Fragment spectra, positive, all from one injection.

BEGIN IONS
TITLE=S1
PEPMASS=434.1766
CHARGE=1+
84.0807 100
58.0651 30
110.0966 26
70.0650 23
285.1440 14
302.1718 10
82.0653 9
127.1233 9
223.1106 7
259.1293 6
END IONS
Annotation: Formula only (level 4): C17H27N3O10, [M+H]+. RT 15.1 min. Energy setting: 50.
Assigned peaks: 58.0651: C3H8N+; 70.0650: C4H8N+; 82.0653: C5H8N+; 84.0807: C5H10N+; 110.0966: C7H12N+; 127.1233: C7H15N2+; 259.1293: C11H19N2O5+ loss of C6H9NO5; 285.1440: C13H21N2O5+ loss of C4H7NO5

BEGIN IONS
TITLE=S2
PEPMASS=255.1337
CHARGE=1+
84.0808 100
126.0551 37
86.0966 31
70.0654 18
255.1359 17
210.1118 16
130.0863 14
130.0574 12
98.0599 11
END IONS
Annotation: Likely formula C12H18N2O4 ([M+H]+, ion C12H19N2O4+). Class: Carboxylic acids and derivatives. Estimated probability 0.94. RT 16.3 min. Energy setting: 50.
Chance of each structure for C12H18N2O4 [M+H]+: Pyridosine, Cc1cc(=O)c(O)cn1CCCCC(N)C(=O)O 0.30; Cc1c(O)c(=O)ccn1CCCCC(N)C(=O)O 0.07; NC(CCCC[n+]1cc([O-])cc(CO)c1)C(=O)O 0.06; Furosine, NC(CCCCNCC(=O)c1ccco1)C(=O)O 0.03; Cc1cc(O)cc(=O)n1CCCCC(N)C(=O)O (in silico) 0.03; other 0.51
Assigned peaks: 70.0654: C4H8N+ loss of C8H11NO4; 84.0808: C5H10N+ loss of C7H9NO4; 86.0966: C5H12N+ loss of C7H7NO4; 98.0599: C5H8NO+ loss of C7H11NO3; 126.0551: C6H8NO2+ loss of C6H11NO2; 130.0863: C6H12NO2+ loss of C6H7NO2; 210.1118: C11H16NO3+ loss of CH3NO; 255.1359: C12H19N2O4+ (precursor)

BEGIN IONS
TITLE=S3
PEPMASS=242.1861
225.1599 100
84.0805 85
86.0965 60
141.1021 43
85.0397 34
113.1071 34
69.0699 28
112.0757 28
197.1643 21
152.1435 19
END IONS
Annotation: Not annotated. RT 17.0 min. Energy setting: 50.

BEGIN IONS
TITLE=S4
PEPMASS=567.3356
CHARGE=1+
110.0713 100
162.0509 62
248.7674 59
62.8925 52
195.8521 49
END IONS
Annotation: Likely formula C12H21N5O3 ([2M+H]+, ion C24H43N10O6+). Class: Carboxylic acids and derivatives. This ion alone may not settle the call. Estimated probability 0.90. RT 17.0 min. Energy setting: 50.
Assigned peaks: 110.0713: C5H8N3+; 162.0509: C4H8N3O4+

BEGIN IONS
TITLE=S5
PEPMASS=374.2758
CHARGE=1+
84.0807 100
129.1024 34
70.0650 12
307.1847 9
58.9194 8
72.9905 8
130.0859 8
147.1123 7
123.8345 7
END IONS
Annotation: Likely formula C17H35N5O4 ([M+H]+, ion C17H36N5O4+). Estimated probability 0.95. RT 17.2 min. Energy setting: 50.
Chance of each structure for C17H35N5O4 [M+H]+: lysylvalyllysine, CC(C)C(NC(=O)C(N)CCCCN)C(=O)NC(CCCCN)C(=O)O 0.62; other 0.38
Assigned peaks: 70.0650: C4H8N+; 84.0807: C5H10N+; 129.1024: C6H13N2O+; 130.0859: C6H12NO2+; 147.1123: C6H15N2O2+

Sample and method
Sample origin: Escherichia coli
Mass spectrometer: Thermo Orbitrap Exploris 240
Dose: 4x MIC
Material: culture supernatant
Strain: clinical isolate
Time: 0 h
Dataset: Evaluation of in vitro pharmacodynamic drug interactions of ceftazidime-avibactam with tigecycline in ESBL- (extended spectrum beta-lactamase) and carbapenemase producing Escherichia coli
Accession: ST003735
